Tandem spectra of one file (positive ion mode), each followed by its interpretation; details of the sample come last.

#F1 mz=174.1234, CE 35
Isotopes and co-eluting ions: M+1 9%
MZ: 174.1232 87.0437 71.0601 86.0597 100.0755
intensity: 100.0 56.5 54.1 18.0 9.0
label: [C7H16N3O2+ precursor] [C4H7O2+] [C3H7N2+] [C4H8NO+] [C5H10NO+]
Call: Ion formula C7H16N3O2+; adduct and structure open. Confidence 1.00. Eluted at 5.3 min.
Candidates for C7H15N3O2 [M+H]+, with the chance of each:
  4-[[amino(dimethylamino)methylidene]amino]butanoic acid, CN(C)C(N)=NCCCC(=O)O, p=0.07
  CN=C(NC)NCCCC(=O)O (in silico), p=0.05
  other, p=0.88

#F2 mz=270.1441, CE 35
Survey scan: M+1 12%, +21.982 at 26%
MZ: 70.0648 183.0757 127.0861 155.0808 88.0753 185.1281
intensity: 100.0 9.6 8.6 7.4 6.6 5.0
label: [C4H8N+] [C8H11N2O3+] [C6H11N2O+] [C7H11N2O2+] [C4H10NO+] [C9H17N2O2+]
Call: Ion C12H20N3O4+, likely [M+H]+ of C12H19N3O4; structure open. Likely class: Carboxylic acids and derivatives. Confidence 0.99. Eluted at 5.0 min.

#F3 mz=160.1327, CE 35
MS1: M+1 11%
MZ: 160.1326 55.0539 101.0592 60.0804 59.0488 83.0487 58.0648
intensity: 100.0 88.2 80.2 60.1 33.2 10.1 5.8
label: [C8H18NO2+ precursor] [C4H7+] [C5H9O2+] [C3H10N+] [C3H7O+] [C5H7O+] [C3H8N+]
Call: Ion formula C8H18NO2+; adduct and structure open. May be an in-source fragment. Confidence 1.00. Eluted at 5.3 min.

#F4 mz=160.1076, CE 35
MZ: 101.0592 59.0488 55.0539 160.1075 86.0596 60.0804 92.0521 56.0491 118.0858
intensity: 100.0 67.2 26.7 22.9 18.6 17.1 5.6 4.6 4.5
label: [C5H9O2+] [C3H7O+] [C4H7+] [C6H14N3O2+ precursor] [C4H8NO+] [C3H10N+] - [C3H6N+] [C5H12NO2+]
Call: Ion C6H14N3O2+, likely [M+H]+ of C6H13N3O2; structure open. Confidence 0.97. Eluted at 5.2 min.
Candidates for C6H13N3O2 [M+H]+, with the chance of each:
  Guanidinobutyric acid methyl ester, COC(=O)CCCNC(=N)N, p=0.48
  other, p=0.52

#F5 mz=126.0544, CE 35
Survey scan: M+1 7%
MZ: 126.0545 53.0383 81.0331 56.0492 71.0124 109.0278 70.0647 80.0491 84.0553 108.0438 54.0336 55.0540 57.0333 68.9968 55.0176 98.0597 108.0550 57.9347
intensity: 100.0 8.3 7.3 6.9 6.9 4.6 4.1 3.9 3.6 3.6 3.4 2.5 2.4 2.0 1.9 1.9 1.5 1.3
label: [C6H8NO2+ precursor] [C4H5+] [C5H5O+] [C3H6N+] [C3H3O2+] [C6H5O2+] [C4H8N+] [C5H6N+] - [C6H6NO+] [C3H4N+] [C4H7+] [C3H5O+] [C3HO2+] [C3H3O+] [C5H8NO+] - -
Call: Ion formula C6H8NO2+; adduct and structure open. Confidence 1.00. Eluted at 5.1 min.

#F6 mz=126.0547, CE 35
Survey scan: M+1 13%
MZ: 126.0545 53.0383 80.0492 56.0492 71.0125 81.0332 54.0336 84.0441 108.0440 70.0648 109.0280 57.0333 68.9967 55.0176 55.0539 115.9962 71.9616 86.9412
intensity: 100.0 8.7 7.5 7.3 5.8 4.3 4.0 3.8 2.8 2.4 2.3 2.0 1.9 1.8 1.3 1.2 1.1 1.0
label: [C6H8NO2+ precursor] [C4H5+] [C5H6N+] [C3H6N+] [C3H3O2+] [C5H5O+] [C3H4N+] [C4H6NO+] [C6H6NO+] [C4H8N+] [C6H5O2+] [C3H5O+] [C3HO2+] [C3H3O+] [C4H7+] - - -
Call: Ion formula C6H8NO2+; adduct and structure open. Confidence 1.00. Eluted at 5.2 min.

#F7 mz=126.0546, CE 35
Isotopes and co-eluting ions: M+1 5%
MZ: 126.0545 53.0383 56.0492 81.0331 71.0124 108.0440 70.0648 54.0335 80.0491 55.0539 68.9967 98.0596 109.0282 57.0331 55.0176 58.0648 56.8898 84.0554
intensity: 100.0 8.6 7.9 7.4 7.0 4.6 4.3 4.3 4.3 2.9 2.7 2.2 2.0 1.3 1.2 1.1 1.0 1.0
label: [C6H8NO2+ precursor] [C4H5+] [C3H6N+] [C5H5O+] [C3H3O2+] [C6H6NO+] [C4H8N+] [C3H4N+] [C5H6N+] [C4H7+] [C3HO2+] [C5H8NO+] [C6H5O2+] [C3H5O+] [C3H3O+] - - -
Call: Ion formula C6H8NO2+; adduct and structure open. Confidence 1.00. Eluted at 5.0 min.

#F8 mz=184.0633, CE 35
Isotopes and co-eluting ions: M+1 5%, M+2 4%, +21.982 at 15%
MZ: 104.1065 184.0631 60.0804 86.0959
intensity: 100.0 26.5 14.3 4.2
label: [C5H14NO+] [C5H14NO4S+ precursor] [C3H10N+] [C5H12N+]
Call: Ion formula C5H14NO4S+; adduct and structure open. Likely class: Organic sulfuric acids and derivatives. Confidence 1.00. Eluted at 5.0 min.

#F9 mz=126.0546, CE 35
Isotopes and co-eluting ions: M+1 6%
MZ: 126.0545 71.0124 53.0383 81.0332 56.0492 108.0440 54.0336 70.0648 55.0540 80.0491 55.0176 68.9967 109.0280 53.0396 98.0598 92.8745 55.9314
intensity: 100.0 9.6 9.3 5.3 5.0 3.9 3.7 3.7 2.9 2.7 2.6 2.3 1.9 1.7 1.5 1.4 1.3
label: [C6H8NO2+ precursor] [C3H3O2+] [C4H5+] [C5H5O+] [C3H6N+] [C6H6NO+] [C3H4N+] [C4H8N+] [C4H7+] [C5H6N+] [C3H3O+] [C3HO2+] [C6H5O2+] - [C5H8NO+] - -
Call: Ion C6H8NO2+, likely [M+H]+ of C6H7NO2; structure open. Confidence 0.99. Eluted at 5.3 min.
Candidates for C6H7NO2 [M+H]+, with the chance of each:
  2-methyl-4H-1,4-oxazepin-5-one, CC1=CNC(=O)C=CO1, p=0.06
  Cc1occc(=O)c1N (in silico), p=0.04
  Cc1c(N)occc1=O (in silico), p=0.03
  other, p=0.87

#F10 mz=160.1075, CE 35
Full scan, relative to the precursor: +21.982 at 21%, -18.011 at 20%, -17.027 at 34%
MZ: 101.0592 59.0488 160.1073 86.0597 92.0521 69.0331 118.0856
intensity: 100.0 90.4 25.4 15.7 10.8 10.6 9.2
label: [C5H9O2+] [C3H7O+] [C6H14N3O2+ precursor] [C4H8NO+] - [C4H5O+] [C5H12NO2+]
Call: Ion C6H14N3O2+, likely [M+H]+ of C6H13N3O2; structure open. Confidence 1.00. Eluted at 5.0 min.
Candidates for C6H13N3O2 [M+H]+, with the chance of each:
  Guanidinobutyric acid methyl ester, COC(=O)CCCNC(=N)N, p=0.49
  other, p=0.51

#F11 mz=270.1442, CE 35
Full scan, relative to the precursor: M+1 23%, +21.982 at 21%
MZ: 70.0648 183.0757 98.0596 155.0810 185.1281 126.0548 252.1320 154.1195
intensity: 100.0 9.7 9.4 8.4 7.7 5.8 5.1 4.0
label: [C4H8N+] [C8H11N2O3+] [C5H8NO+] [C7H11N2O2+] [C9H17N2O2+] [C6H8NO2+] - -
Call: Ion C12H20N3O4+, likely [M+H]+ of C12H19N3O4; structure open. Confidence 0.97. Eluted at 5.0 min.

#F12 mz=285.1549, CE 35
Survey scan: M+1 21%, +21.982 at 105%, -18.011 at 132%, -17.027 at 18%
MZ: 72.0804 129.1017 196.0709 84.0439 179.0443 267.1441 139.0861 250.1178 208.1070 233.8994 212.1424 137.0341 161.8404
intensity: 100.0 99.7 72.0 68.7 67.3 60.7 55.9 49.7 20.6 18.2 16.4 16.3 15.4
label: [C4H10N+] [C6H13N2O+] [C8H10N3O3+] [C4H6NO+] - [C12H19N4O3+] [C7H11N2O+] [C12H16N3O3+] [C10H14N3O2+] - - [C6H5N2O2+] -
Call: Ion formula C12H21N4O4+; adduct and structure open. Confidence 0.95. Eluted at 5.1 min.

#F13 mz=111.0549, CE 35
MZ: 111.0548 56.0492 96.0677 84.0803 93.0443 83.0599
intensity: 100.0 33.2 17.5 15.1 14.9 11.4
label: [C5H7N2O+ precursor] [C3H6N+] - - [C5H5N2+] [C4H7N2+]
Call: Ion C5H7N2O+, likely [M+H]+ of C5H6N2O; structure open. Confidence 0.92. Eluted at 5.1 min.

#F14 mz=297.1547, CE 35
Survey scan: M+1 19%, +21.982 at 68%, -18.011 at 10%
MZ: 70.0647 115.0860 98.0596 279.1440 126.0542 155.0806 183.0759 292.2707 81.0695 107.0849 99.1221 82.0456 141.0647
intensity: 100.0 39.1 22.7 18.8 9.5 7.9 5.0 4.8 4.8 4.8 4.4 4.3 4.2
label: [C4H8N+] [C5H11N2O+] [C5H8NO+] [C13H19N4O3+] [C6H8NO2+] [C7H11N2O2+] [C8H11N2O3+] - [C6H9+] [C8H11+] - - [C6H9N2O2+]
Call: Ion C13H21N4O4+, likely [M+H]+ of C13H20N4O4; structure open. Confidence 0.97. Eluted at 5.1 min.
Candidates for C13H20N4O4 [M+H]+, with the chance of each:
  NC(=O)C1CCCN1C(=O)CNC(=O)C1CCCN1C=O (in silico), p=0.13
  CC(NC(=O)C1CCC(=O)N1)C(=O)N1CCCC1C(N)=O, p=0.04
  other, p=0.83

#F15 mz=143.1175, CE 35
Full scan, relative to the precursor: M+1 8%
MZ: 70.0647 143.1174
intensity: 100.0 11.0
label: [C4H8N+] [C7H15N2O+ precursor]
Call: Ion formula C7H15N2O+; adduct and structure open. Confidence 0.95. Eluted at 5.1 min.
Candidates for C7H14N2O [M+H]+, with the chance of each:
  N,N-dimethylpyrrolidine-2-carboxamide, CN(C)C(=O)C1CCCN1, p=0.15
  other, p=0.85

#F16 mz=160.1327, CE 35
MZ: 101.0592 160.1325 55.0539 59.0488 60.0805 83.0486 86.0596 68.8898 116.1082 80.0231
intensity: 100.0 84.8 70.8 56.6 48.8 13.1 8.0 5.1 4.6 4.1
label: [C5H9O2+] [C8H18NO2+ precursor] [C4H7+] [C3H7O+] [C3H10N+] [C5H7O+] [C4H8NO+] - - -
Call: Ion formula C8H18NO2+; adduct and structure open. May be an in-source fragment. Confidence 1.00. Eluted at 5.2 min.

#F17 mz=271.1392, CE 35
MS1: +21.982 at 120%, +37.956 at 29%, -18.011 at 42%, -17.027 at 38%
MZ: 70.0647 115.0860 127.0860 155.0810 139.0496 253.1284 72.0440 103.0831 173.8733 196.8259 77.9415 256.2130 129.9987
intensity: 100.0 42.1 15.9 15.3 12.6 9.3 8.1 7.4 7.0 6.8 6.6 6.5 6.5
label: [C4H8N+] [C5H11N2O+] [C6H11N2O+] [C7H11N2O2+] [C6H7N2O2+] [C11H17N4O3+] [C3H6NO+] - - - - - -
Call: Ion C11H19N4O4+, likely [M+H]+ of C11H18N4O4; structure open. Confidence 0.97. Eluted at 5.3 min.
Candidates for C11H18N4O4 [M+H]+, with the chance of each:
  CC(=O)NCC(=O)NCC(=O)N1CCCC1C(N)=O (in silico), p=0.19
  other, p=0.81

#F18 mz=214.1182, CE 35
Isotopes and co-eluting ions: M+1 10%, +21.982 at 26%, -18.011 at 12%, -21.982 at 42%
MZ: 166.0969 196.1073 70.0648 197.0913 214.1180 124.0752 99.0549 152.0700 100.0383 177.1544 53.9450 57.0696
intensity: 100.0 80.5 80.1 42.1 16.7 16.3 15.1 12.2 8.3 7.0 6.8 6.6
label: [C8H12N3O+] [C9H14N3O2+] [C4H8N+] [C9H13N2O3+] [C9H16N3O3+ precursor] [C7H10NO+] [C4H7N2O+] [C8H10NO2+] [C4H6NO2+] - - [C4H9+]
Call: Ion C9H16N3O3+, likely [M+H]+ of C9H15N3O3; structure open. Confidence 0.74. Eluted at 5.3 min.

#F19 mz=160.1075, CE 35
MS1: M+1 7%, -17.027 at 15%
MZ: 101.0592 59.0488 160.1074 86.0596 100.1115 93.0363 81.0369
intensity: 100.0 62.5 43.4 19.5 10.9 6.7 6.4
label: [C5H9O2+] [C3H7O+] [C6H14N3O2+ precursor] [C4H8NO+] - - -
Call: Ion C6H14N3O2+, likely [M+H]+ of C6H13N3O2; structure open. Likely class: Carboxylic acids and derivatives. Confidence 0.99. Eluted at 5.1 min.
Candidates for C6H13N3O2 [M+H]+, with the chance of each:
  Guanidinobutyric acid methyl ester, COC(=O)CCCNC(=N)N, p=0.49
  other, p=0.51

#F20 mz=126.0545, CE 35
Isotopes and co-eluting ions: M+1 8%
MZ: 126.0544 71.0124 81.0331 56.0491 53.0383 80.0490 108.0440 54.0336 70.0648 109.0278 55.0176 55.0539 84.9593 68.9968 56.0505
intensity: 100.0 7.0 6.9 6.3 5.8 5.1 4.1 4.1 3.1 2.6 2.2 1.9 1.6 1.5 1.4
label: [C6H8NO2+ precursor] [C3H3O2+] [C5H5O+] [C3H6N+] [C4H5+] [C5H6N+] [C6H6NO+] [C3H4N+] [C4H8N+] [C6H5O2+] [C3H3O+] [C4H7+] - [C3HO2+] -
Call: Ion formula C6H8NO2+; adduct and structure open. Confidence 1.00. Eluted at 5.2 min.

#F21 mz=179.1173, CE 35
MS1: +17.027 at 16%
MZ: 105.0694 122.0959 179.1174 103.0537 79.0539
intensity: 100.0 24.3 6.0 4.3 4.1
label: [C8H9+] [C8H12N+] [C10H15N2O+ precursor] [C8H7+] [C6H7+]
Call: Ion formula C10H15N2O+; adduct and structure open. Confidence 1.00. Eluted at 5.0 min.

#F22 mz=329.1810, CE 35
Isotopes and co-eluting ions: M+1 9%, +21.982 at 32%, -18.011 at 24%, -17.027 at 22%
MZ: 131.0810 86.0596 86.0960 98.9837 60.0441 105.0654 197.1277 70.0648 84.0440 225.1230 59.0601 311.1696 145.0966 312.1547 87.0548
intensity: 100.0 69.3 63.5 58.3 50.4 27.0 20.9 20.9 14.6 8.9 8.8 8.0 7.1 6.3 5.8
label: [C5H11N2O2+] [C4H8NO+] [C5H12N+] - [C2H6NO+] [C3H9N2O2+] [C10H17N2O2+] [C4H8N+] [C4H6NO+] [C11H17N2O3+] [C2H7N2+] [C14H23N4O4+] [C6H13N2O2+] [C14H22N3O5+] [C3H7N2O+]
Call: Ion C14H25N4O5+, likely [M+H]+ of C14H24N4O5; structure open. Confidence 0.86. Eluted at 5.0 min.

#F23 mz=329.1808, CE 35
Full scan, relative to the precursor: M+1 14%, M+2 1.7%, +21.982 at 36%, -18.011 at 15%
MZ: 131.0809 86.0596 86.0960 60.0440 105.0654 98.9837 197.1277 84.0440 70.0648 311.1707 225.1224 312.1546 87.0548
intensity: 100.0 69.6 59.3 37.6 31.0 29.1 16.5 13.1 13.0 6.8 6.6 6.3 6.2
label: [C5H11N2O2+] [C4H8NO+] [C5H12N+] [C2H6NO+] [C3H9N2O2+] - [C10H17N2O2+] [C4H6NO+] [C4H8N+] [C14H23N4O4+] [C11H17N2O3+] [C14H22N3O5+] [C3H7N2O+]
Call: Ion C14H25N4O5+, likely [M+H]+ of C14H24N4O5; structure open. Confidence 0.86. Eluted at 5.0 min.

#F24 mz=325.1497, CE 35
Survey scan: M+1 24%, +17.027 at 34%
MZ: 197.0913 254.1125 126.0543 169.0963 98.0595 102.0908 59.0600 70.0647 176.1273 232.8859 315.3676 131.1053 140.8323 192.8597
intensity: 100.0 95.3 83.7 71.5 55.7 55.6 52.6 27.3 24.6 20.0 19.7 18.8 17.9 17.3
label: [C9H13N2O3+] [C11H16N3O4+] [C6H8NO2+] [C8H13N2O2+] [C5H8NO+] [C5H12NO+] [C2H7N2+] [C4H8N+] [C8H18NO3+] - - [C7H15O2+] - -
Call: Ion formula C14H21N4O5+; adduct and structure open. Confidence 0.93. Eluted at 5.2 min.

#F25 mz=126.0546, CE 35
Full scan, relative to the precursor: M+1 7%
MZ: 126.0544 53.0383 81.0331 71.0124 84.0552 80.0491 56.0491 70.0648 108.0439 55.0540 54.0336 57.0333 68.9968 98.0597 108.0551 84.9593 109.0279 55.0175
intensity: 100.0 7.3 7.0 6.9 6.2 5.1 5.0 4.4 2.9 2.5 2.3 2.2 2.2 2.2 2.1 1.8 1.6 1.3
label: [C6H8NO2+ precursor] [C4H5+] [C5H5O+] [C3H3O2+] - [C5H6N+] [C3H6N+] [C4H8N+] [C6H6NO+] [C4H7+] [C3H4N+] [C3H5O+] [C3HO2+] [C5H8NO+] - - [C6H5O2+] [C3H3O+]
Call: Ion formula C6H8NO2+; adduct and structure open. Confidence 1.00. Eluted at 5.1 min.

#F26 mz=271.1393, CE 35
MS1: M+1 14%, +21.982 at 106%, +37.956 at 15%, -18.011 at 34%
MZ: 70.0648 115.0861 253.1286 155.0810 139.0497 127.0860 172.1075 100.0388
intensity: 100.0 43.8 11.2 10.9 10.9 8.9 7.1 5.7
label: [C4H8N+] [C5H11N2O+] [C11H17N4O3+] [C7H11N2O2+] [C6H7N2O2+] [C6H11N2O+] [C7H14N3O2+] [C4H6NO2+]
Call: Ion C11H19N4O4+, likely [M+H]+ of C11H18N4O4; structure open. Confidence 0.99. Eluted at 5.3 min.
Candidates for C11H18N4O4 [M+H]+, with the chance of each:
  CC(=O)NCC(=O)NCC(=O)N1CCCC1C(N)=O (in silico), p=0.19
  other, p=0.81

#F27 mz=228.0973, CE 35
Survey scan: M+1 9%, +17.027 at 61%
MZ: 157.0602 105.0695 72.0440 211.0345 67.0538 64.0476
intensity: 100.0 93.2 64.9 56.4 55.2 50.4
label: [C6H9N2O3+] [C8H9+] [C3H6NO+] - [C5H7+] -
Call: Ion formula probably C9H14N3O4+. Confidence 0.59. Eluted at 5.0 min.

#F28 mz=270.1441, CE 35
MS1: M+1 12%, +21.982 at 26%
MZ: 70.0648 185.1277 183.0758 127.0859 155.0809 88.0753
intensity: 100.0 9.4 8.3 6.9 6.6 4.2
label: [C4H8N+] [C9H17N2O2+] [C8H11N2O3+] [C6H11N2O+] [C7H11N2O2+] [C4H10NO+]
Call: Ion C12H20N3O4+, likely [M+H]+ of C12H19N3O4; structure open. Likely class: Carboxylic acids and derivatives. Confidence 0.99. Eluted at 5.1 min.

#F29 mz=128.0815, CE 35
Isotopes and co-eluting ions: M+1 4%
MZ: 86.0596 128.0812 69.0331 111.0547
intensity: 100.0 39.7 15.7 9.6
label: [C4H8NO+] [C5H10N3O+ precursor] [C4H5O+] [C5H7N2O+]
Call: Ion formula C5H10N3O+; adduct and structure open. Confidence 1.00. Eluted at 5.0 min.
Candidates, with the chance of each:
  4-guanidinobutanoic acid, NC(N)=NCCCC(=O)O as [M+H-H2O]+, p=0.07
  NC1=NCCCC(=O)N1 as [M+H]+ (in silico), p=0.04
  other, p=0.89

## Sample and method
Sample origin: Homo sapiens
Acquired on: Obitrap ID-X Tribrid
Study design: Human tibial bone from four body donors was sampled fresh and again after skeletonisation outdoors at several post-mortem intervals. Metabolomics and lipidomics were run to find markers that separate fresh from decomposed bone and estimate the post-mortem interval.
Decomposition stage: Skeletonised
Clinical group: deceased body donor
Method: HILIC, positive ESI, metabolomics
Material: tibial bone
Time: 834 days post-mortem
Study: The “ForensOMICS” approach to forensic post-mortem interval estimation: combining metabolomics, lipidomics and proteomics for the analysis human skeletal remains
